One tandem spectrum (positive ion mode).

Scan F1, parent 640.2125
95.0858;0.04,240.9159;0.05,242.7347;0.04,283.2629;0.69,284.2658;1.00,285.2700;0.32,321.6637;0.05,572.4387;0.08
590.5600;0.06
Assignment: Not annotated. RT 7.5 min.

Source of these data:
Sample origin: Amycolatopsis
Acquired on: Q-Exactive
Study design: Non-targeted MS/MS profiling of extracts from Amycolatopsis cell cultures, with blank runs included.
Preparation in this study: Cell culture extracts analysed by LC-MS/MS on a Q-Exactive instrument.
Material: cell culture extract
Method: Q-Exactive LC-MS/MS
Title: Amycolatopsis Extracts
